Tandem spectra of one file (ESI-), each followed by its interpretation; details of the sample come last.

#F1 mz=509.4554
>50%:
509.456 [C32H61O4- precursor]
15-50%:
447.455 [C31H59O- (CH2O3 lost)] 491.446 [C32H59O3- (H2O lost)]
<15%:
225.185 [C14H25O2-] 463.414 [C30H55O3- (C2H6O lost)]
C32H61O4-; most likely C32H62O4 as [M-H]-. No structure assigned. Class: Fatty Acyls. (p = 0.97). Observed at 4.2 min. Energy setting: 35.
Structure candidates for C32H62O4 [M-H]-, most likely first: dotriacontanedioic acid, O=C(O)CCCCCCCCCCCCCCCCCCCCCCCCCCCCCCC(=O)O 0.30; 15,16-dimethyltriacontanedioic acid, CC(CCCCCCCCCCCCCC(=O)O)C(C)CCCCCCCCCCCCCC(=O)O 0.04; other 0.66

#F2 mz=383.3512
>50%:
383.351 [C24H47O3- precursor]
15-50%:
337.346 [C23H45O- (CH2O2 lost)]
<15%:
335.330 [C23H43O- (CH4O2 lost)]
Ion formula C24H47O3-; adduct and structure open. (p = 0.95). Observed at 4.2 min. Energy setting: 35.

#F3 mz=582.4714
>50%:
257.211 [C15H29O3-] 324.253 [C19H34NO3-]
15-50%:
174.955 211.206 [C14H27O-] 280.263 [C18H34NO-]
<15%:
74.024 [C2H4NO2-] 253.138 422.510
Ion formula C34H64NO6-; adduct and structure open. Class: Carboxylic acids and derivatives. (p = 0.98). Observed at 4.2 min. Energy setting: 35.

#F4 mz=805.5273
>50%:
112.985 [C2H2NaO4-]
15-50%:
165.040 223.027
<15%:
149.009 239.058 452.385 627.517 691.535 759.617 805.527 [C41H74N4NaO10- precursor]
Ion formula C41H74N4NaO10-; adduct and structure open. Another ion of the same compound would help confirm this. (p = 0.93). Observed at 4.3 min. Energy setting: 35.

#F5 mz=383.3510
>50%:
383.351 [C24H47O3- precursor]
15-50%:
337.346 [C23H45O- (CH2O2 lost)]
<15%:
84.009 335.330 [C23H43O- (CH4O2 lost)]
Ion formula C24H47O3-; adduct and structure open. Class: Fatty Acyls. (p = 0.99). Observed at 4.3 min. Energy setting: 35.

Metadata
Organism: Homo sapiens
Instrument: Obitrap ID-X Tribrid
Study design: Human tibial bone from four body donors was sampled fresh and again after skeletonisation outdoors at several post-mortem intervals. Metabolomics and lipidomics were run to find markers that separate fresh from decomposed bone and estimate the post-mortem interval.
Material: tibial bone
Method: HILIC, negative ESI, metabolomics
Decomposition stage: Skeletonised
Time: 219 days post-mortem
Clinical group: deceased body donor
Title: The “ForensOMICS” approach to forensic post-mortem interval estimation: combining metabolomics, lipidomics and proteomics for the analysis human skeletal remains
